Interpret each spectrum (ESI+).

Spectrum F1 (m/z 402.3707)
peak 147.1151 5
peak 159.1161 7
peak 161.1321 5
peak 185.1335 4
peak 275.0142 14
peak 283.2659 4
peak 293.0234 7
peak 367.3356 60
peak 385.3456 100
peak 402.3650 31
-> Composition C27H48NO+; not identified further. Class: Steroids and steroid derivatives. RT 5.0 min.

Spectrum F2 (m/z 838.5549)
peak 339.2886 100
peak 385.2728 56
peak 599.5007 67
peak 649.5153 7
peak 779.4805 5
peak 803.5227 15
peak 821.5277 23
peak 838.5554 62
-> Best ion formula, uncertain: C46H81NO10P+. RT 5.1 min.

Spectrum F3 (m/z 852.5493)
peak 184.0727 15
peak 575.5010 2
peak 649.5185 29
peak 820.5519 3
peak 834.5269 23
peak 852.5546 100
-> phosphatidylcholine; PC 42:11; C50H78NO8P; [M+H]+. Sum composition; the individual chains are not resolved. RT 5.3 min.

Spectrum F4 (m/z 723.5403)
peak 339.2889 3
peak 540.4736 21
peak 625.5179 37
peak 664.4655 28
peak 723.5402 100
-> Likely formula C39H77N2O6P ([M+Na]+, ion C39H77N2NaO6P+). Class: Sphingolipids. RT 5.3 min.

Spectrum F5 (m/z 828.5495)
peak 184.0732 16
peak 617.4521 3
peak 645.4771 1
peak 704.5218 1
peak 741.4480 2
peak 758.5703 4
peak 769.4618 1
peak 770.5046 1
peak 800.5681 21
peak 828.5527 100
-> Fragments are those of a phosphatidylcholine. Mass fits PC 40:9, C48H78NO8P, as [M+H]+. Sum composition; the individual chains are not resolved. RT 5.4 min.

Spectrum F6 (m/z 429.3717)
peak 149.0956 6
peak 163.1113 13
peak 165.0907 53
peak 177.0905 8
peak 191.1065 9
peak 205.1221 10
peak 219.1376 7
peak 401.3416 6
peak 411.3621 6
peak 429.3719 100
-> Composition C29H49O2+; not identified further. Class: Prenol lipids. RT 5.4 min.

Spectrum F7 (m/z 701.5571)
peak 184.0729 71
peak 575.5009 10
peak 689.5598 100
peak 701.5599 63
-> Lipid: SM 34:2;O2 (C39H77N2O6P, [M+H]+). RT 5.5 min.

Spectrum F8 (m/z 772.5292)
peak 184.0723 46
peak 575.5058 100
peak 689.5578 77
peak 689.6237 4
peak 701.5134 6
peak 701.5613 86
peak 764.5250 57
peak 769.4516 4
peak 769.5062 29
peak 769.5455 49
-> No confident match or formula. RT 5.5 min.

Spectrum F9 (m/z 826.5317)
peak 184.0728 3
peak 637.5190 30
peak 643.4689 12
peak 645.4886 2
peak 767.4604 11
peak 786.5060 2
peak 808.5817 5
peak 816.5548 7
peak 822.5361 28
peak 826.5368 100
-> Likely formula C46H78NO8P ([M+Na]+, ion C46H78NNaO8P+). Class: Glycerophospholipids. RT 5.5 min.

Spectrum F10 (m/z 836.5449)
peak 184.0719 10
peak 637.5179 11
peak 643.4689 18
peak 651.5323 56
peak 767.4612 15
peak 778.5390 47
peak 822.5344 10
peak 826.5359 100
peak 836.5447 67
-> [M+H]+ of PS 40:6, C46H78NO10P (rule-based lipid annotation). Only the total of carbons and double bonds is known. RT 5.5 min.

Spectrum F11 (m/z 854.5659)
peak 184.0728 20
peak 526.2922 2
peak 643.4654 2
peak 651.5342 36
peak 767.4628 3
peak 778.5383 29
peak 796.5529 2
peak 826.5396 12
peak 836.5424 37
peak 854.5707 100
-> PC 42:10, C50H80NO8P, [M+H]+; phosphatidylcholine by its class-specific fragments. RT 5.5 min.

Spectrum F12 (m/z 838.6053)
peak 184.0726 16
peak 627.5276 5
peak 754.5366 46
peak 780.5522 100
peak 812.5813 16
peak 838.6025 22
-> Not annotated. RT 5.6 min.

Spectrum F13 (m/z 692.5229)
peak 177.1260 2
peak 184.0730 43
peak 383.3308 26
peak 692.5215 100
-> PC 29:0, C37H74NO8P, [M+H]+; phosphatidylcholine by its class-specific fragments. RT 5.6 min.

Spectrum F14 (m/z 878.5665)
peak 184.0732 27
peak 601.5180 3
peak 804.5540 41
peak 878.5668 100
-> Level 3: PC 44:12 | C52H80NO8P | [M+H]+. RT 5.6 min.

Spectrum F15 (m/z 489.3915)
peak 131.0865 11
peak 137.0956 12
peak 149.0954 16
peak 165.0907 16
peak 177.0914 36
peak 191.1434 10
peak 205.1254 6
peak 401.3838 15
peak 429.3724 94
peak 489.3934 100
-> Composition C31H53O4+; not identified further. RT 5.7 min.

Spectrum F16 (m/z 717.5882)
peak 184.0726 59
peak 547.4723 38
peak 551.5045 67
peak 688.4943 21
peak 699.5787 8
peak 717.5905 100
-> Level 3: SM 35:1;O2 | C40H81N2O6P | [M+H]+. RT 5.7 min.

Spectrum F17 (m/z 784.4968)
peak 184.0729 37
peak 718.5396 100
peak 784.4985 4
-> Not annotated. RT 5.7 min.

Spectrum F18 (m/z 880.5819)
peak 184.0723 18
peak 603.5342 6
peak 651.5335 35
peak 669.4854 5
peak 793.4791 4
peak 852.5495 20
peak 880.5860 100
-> [M+H]+ of PC 44:11, C52H82NO8P (rule-based lipid annotation). RT 5.8 min.

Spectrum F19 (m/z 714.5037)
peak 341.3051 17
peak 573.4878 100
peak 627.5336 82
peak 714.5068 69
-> phosphatidylethanolamine; PE 34:3; C39H72NO8P; [M+H]+. RT 5.8 min.

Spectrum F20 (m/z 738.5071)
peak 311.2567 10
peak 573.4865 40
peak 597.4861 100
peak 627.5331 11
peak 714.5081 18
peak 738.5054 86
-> Fragments are those of a phosphatidylethanolamine. Mass fits PE 36:5, C41H72NO8P, as [M+H]+. Only the total of carbons and double bonds is known. RT 5.8 min.

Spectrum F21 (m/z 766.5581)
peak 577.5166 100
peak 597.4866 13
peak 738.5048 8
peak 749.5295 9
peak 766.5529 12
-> Level 3: PG 34:1 | C40H77O10P | [M+NH4]+. Sum composition; the individual chains are not resolved. RT 5.8 min.

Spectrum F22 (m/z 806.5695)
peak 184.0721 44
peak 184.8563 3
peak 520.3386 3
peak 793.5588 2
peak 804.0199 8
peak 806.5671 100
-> Lipid: PC 38:6 (C46H80NO8P, [M+H]+). Only the total of carbons and double bonds is known. RT 5.8 min.

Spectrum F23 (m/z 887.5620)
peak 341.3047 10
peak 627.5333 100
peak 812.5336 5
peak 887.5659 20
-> Likely formula C47H83O13P ([M+H]+, ion C47H84O13P+). Class: Glycerophospholipids. RT 5.8 min.

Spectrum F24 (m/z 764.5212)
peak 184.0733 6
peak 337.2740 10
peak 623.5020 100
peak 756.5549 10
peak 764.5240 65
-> Composition C43H75NO8P+; not identified further. Class: Glycerophospholipids. RT 6.0 min.

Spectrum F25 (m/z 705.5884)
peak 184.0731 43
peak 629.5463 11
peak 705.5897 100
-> Lipid: SM 34:0;O2 (C39H81N2O6P, [M+H]+). RT 6.1 min.

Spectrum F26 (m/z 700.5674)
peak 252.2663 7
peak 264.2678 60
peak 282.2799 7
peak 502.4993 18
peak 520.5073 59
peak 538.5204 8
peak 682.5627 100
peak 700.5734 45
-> Level 3: HexCer 18:1;O2/16:0 | C40H77NO8 | [M+H]+. RT 6.2 min.

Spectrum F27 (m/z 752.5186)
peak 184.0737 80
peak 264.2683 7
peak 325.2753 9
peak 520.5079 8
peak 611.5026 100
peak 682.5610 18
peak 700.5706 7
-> Composition C42H75NO8P+; not identified further. Class: Glycerophospholipids. RT 6.2 min.

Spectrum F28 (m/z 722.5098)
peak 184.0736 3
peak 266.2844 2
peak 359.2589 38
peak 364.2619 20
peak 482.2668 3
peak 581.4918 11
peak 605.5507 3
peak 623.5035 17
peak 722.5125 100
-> Composition C41H73NO7P+; not identified further. Class: Glycerophospholipids. RT 6.3 min.

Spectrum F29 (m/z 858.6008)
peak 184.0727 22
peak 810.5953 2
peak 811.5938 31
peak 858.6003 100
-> Fragments are those of a phosphatidylcholine. Mass fits PC 42:8, C50H84NO8P, as [M+H]+. Sum composition; the individual chains are not resolved. RT 6.4 min.

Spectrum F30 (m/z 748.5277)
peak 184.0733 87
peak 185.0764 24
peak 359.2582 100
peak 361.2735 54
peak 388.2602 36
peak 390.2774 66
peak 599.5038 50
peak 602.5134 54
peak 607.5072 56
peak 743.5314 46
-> Composition C43H75NO7P+; not identified further. Class: Glycerophospholipids. RT 6.4 min.

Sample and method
Organism or sample type: Rattus norvegicus
Preparation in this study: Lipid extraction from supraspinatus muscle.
Time: 60 days after surgery
Setting: right shoulder
Health: rotator cuff tear
Material: supraspinatus muscle
Project: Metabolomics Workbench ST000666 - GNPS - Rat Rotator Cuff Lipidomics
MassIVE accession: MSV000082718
